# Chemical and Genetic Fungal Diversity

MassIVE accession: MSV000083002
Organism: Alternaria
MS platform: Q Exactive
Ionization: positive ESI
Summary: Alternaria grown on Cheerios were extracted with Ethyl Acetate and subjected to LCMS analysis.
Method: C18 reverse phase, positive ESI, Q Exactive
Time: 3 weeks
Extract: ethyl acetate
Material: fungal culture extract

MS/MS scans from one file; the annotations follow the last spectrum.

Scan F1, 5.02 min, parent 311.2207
293.2114 / 75 [C18H29O3+ (H2O lost)]
275.1998 / 72 [C18H27O2+ (2 H2O lost)]
257.1894 / 29 [C18H25O+ (3 H2O lost)]
247.2050 / 21 [C17H27O+ (CH2O2 + H2O lost)]
241.1214 / 24
229.1944 / 23
179.1061 / 55 [C11H15O2+ (C7H16O2 lost)]
177.1269 / 62 [C12H17O+ (C6H14O3 lost)]
161.0957 / 37 [C11H13O+ (C7H18O3 lost)]
159.1164 / 48
151.1113 / 22 [C10H15O+ (C8H16O3 lost)]
149.1321 / 21 [C11H17+ (C7H14O4 lost)]
141.0906 / 84 [C8H13O2+ (C10H18O2 lost)]
133.1008 / 61 [C10H13+ (C8H18O4 lost)]
131.0852 / 19 [C10H11+ (C8H20O4 lost)]
127.1114 / 26 [C8H15O+ (C10H16O3 lost)]
121.1009 / 21
99.0802 / 100 [C6H11O+]
93.0697 / 20 [C7H9+]
81.0697 / 21 [C6H9+]
71.0854 / 91 [C5H11+]
67.0541 / 20 [C5H7+]
Scan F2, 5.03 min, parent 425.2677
425.2659 / 96 [C27H37O4+ precursor]
408.2597 / 17
407.2562 / 100 [C27H35O3+ (H2O lost)]
389.2465 / 40 [C27H33O2+ (2 H2O lost)]
349.2149 / 18 [C24H29O2+ (C3H8O2 lost)]
311.1993 / 18 [C21H27O2+ (C6H10O2 lost)]
301.1788 / 18 [C19H25O3+ (C8H12O lost)]
295.2045 / 30 [C21H27O+ (C6H10O3 lost)]
283.1684 / 59 [C19H23O2+ (C8H14O2 lost)]
265.1581 / 96 [C19H21O+ (C8H16O3 lost)]
247.1474 / 43 [C19H19+ (C8H18O4 lost)]
223.1475 / 19 [C17H19+]
187.1113 / 16 [C13H15O+]
161.0956 / 23 [C11H13O+]
159.0800 / 48 [C11H11O+]
147.0801 / 17 [C10H11O+]
137.0958 / 71 [C9H13O+]
123.0801 / 19 [C8H11O+]
113.0594 / 39 [C6H9O2+]
95.0853 / 19 [C7H11+]
85.0646 / 69 [C5H9O+]
67.0542 / 18 [C5H7+]
Scan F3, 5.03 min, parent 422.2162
422.2162 / 6 [C22H32NO7+ precursor]
404.2057 / 14 [C22H30NO6+ (H2O lost)]
386.1949 / 13 [C22H28NO5+ (2 H2O lost)]
368.1844 / 8 [C22H26NO4+ (3 H2O lost)]
358.2000 / 3
340.1893 / 3
326.1741 / 2
303.1577 / 6 [C18H23O4+ (C4H9NO3 lost)]
262.1513 / 2
261.1477 / 24 [C16H21O3+ (C6H11NO4 lost)]
243.1373 / 19 [C16H19O2+ (C6H13NO5 lost)]
229.1579 / 3
225.1268 / 3
173.0954 / 3
120.0652 / 100 [C4H10NO3+]
109.1009 / 3
102.0547 / 21 [C4H8NO2+]
97.0282 / 4
95.0852 / 3
81.0697 / 2
74.0599 / 31 [C3H8NO+]
56.0496 / 7 [C3H6N+]
Scan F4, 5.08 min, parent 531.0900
531.0904 / 100 [C28H19O11+ precursor]
513.0778 / 3
485.0842 / 2 [C27H17O9+ (CH2O2 lost)]
469.0879 / 1
467.0734 / 3 [C27H15O8+ (CH2O2 + H2O lost)]
457.0897 / 2 [C26H17O8+ (C2H2O3 lost)]
445.0900 / 4 [C25H17O8+ (C3H2O3 lost)]
443.0735 / 1 [C25H15O8+ (C3H4O3 lost)]
441.0949 / 1 [C26H17O7+ (C2H2O4 lost)]
439.0799 / 1
315.0488 / 7 [C16H11O7+]
297.0381 / 1 [C16H9O6+]
285.0384 / 2 [C15H9O6+]
274.0435 / 2
273.0384 / 20 [C14H9O6+]
261.0382 / 1 [C13H9O6+]
260.0623 / 1
259.0592 / 20 [C14H11O5+]
245.0435 / 3 [C13H9O5+]
243.0279 / 7 [C13H7O5+]
217.0488 / 6 [C12H9O4+]
187.0381 / 1 [C11H7O3+]
Scan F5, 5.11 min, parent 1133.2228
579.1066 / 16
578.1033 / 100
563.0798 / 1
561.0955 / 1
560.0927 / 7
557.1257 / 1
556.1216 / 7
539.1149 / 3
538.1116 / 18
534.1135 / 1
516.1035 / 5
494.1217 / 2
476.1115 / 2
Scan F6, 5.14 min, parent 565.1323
547.1252 / 6
530.1153 / 6
529.1124 / 38 [C29H21O10+ (2 H2O lost)]
511.1033 / 9
502.1188 / 6
501.1168 / 7 [C28H21O9+ (CH2O2 + H2O lost)]
486.1279 / 15
485.1219 / 100 [C28H21O8+ (CH4O4 lost)]
483.1062 / 6 [C28H19O8+ (CH6O4 lost)]
470.0991 / 7
455.1124 / 7 [C27H19O7+ (C2H6O5 lost)]
275.0567 / 6
273.0748 / 33 [C15H13O5+]
272.0665 / 27 [C15H12O5+•]
271.0594 / 19 [C15H11O5+]
257.0434 / 4 [C14H9O5+]
247.0597 / 8 [C13H11O5+]
244.0682 / 20
243.0645 / 46 [C14H11O4+]
231.0648 / 10 [C13H11O4+]
219.0646 / 7 [C12H11O4+]
217.0489 / 4
Scan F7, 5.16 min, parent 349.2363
349.2369 / 36 [C21H33O4+ precursor]
331.2253 / 58 [C21H31O3+ (H2O lost)]
330.2128 / 21
313.2148 / 40 [C21H29O2+ (2 H2O lost)]
295.2045 / 24 [C21H27O+ (3 H2O lost)]
221.1162 / 26 [C13H17O3+ (C8H16O lost)]
191.1790 / 33 [C14H23+ (C7H10O4 lost)]
189.1633 / 23 [C14H21+ (C7H12O4 lost)]
141.0542 / 44 [C7H9O3+]
135.1165 / 33 [C10H15+]
133.1008 / 15 [C10H13+]
123.0436 / 40 [C7H7O2+]
121.1008 / 34
119.0852 / 18 [C9H11+]
109.1009 / 100 [C8H13+]
107.0852 / 31 [C8H11+]
95.0853 / 40 [C7H11+]
95.0489 / 39 [C6H7O+]
93.0696 / 16 [C7H9+]
81.0697 / 48 [C6H9+]
69.0698 / 22 [C5H9+]
67.0542 / 17 [C5H7+]
Scan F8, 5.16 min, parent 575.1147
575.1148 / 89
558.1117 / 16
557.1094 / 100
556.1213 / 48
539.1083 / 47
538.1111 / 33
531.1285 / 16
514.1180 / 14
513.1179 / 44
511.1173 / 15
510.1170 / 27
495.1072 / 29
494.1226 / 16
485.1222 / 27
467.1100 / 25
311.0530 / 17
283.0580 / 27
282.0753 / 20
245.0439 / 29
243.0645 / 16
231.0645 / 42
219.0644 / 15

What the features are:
F1 (311.2207): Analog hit: FA 18:2;O | [M+H]+ | delta +13.9793 | +O -H2. (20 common, 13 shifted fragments) Likely C18H30O4, observed as [M+H]+. The scaffold is a hypothesis.
F2 (425.2677): The ion is C27H37O4+.
F3 (422.2162): Ion C22H32NO7+, likely [M+H]+ of C22H31NO7; structure open. Likely class: Carboxylic acids and derivatives. Confidence 0.89.
F4 (531.0900): Ion C28H19O11+, likely [M+H]+ of C28H18O11; structure open. Confidence 0.98.
Candidates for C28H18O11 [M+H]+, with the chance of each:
- 0.16 dialtenuisol, COc1cc(O)c2c(=O)oc3c(-c4c(O)cc5c(c4O)c(=O)oc4cc(O)cc(C)c45)c(O)c(O)cc3c2c1
- 0.84 not listed
F5 (1133.2228): Not annotated.
F6 (565.1323): Ion C29H25O12+, likely [M+H]+ of C29H24O12; structure open.
Candidates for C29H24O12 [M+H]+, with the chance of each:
- 0.13 COc1cc(O)c(C(=O)O)c(-c2c(C)cc(O)c(O)c2-c2c(O)c(O)cc(C)c2-c2cc(O)cc(O)c2C(=O)O)c1 (in silico)
- 0.87 not listed
F7 (349.2363): The ion is C21H33O4+.
F8 (575.1147): Not annotated.
